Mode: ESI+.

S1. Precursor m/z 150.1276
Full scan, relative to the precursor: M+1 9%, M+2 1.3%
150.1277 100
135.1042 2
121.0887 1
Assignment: Ion formula C10H16N+; adduct and structure open. Retention time: 266 s. Collision energy 35.

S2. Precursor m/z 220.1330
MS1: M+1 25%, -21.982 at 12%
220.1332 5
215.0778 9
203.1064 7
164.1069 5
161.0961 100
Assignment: Ion formula C13H18NO2+; adduct and structure open. Retention time: 267 s. Collision energy 35.

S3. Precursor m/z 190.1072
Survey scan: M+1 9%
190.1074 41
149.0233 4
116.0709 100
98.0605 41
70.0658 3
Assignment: Ion formula C8H16NO4+; adduct and structure open. Retention time: 265 s. Collision energy 35.

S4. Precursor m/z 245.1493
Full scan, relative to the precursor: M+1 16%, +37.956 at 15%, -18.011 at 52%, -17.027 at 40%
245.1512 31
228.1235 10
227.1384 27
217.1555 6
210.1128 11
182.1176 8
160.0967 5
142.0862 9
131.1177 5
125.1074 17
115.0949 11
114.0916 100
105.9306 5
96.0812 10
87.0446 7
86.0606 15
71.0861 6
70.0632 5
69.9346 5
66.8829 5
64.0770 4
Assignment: Fragment formulas: 228.1235 C11H18NO4+, 210.1128 C11H16NO3+, 125.1074 C7H13N2+, 114.0916 C6H12NO+, 96.0812 C6H10N+, 86.0606 C4H8NO+. Ion formula C11H21N2O4+; adduct and structure open. Retention time: 270 s. Collision energy 35.

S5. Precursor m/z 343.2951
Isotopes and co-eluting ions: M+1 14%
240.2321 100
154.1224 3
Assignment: [M]+, C19H39N2O3, CCCCCCCCCCCC(=O)NCCC[N+](C)(C)CC(=O)O, Lauramidopropyl betaine [level 2] The spectrum does not place double bonds or branches. Compound class: Organic acids and derivatives / Carboxylic acids and derivatives. Retention time: 265 s. Collision energy 35.

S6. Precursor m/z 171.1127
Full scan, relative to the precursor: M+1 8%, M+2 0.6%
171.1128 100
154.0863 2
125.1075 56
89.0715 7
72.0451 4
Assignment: Ion C8H15N2O2+, likely [M+H]+ of C8H14N2O2; structure open. Class: Carboxylic acids and derivatives. Retention time: 264 s. Collision energy 35.

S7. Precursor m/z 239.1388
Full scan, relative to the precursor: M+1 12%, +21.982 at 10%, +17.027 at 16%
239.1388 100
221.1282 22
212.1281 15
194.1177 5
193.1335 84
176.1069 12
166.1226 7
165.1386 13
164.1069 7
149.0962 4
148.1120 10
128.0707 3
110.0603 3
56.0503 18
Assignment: Ion formula C12H19N2O3+; adduct and structure open. Class: Carboxylic acids and derivatives. Retention time: 264 s. Collision energy 35.
Candidates for C12H18N2O3 [M+H]+, with the chance of each: O=C(O)C1C2CNCC(C2)C2CCCC(=O)N21: 4%; 2-amino-6-(2-formyl-5-methylpyrrol-1-yl)hexanoic acid, Cc1ccc(C=O)n1CCCCC(N)C(=O)O (in silico): 4%; O=C(O)C1CC2(CN1)CC1(CCCC1)NC2=O: 3%; something else: 89%

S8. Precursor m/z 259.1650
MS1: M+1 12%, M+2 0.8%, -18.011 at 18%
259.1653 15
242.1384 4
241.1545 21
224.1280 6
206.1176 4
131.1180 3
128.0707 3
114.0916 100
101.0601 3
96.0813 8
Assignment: Fragment formulas: 241.1545 C12H21N2O3+, 224.1280 C12H18NO3+, 114.0916 C6H12NO+, 96.0813 C6H10N+. Ion formula C12H23N2O4+; adduct and structure open. Retention time: 266 s. Collision energy 35.

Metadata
MS platform: Q Exactive
Study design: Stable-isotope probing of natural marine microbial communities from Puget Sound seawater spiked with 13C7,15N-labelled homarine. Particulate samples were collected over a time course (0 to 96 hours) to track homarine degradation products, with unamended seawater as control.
Time: 0 hours
Latitude and longitude as deposited: 48.15 N, 123.01 W
Material: marine particulate matter on filter
Treatment: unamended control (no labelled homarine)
Method: HILIC positive mode DDA
Setting: Puget Sound seawater, 8 m depth, summer
Project: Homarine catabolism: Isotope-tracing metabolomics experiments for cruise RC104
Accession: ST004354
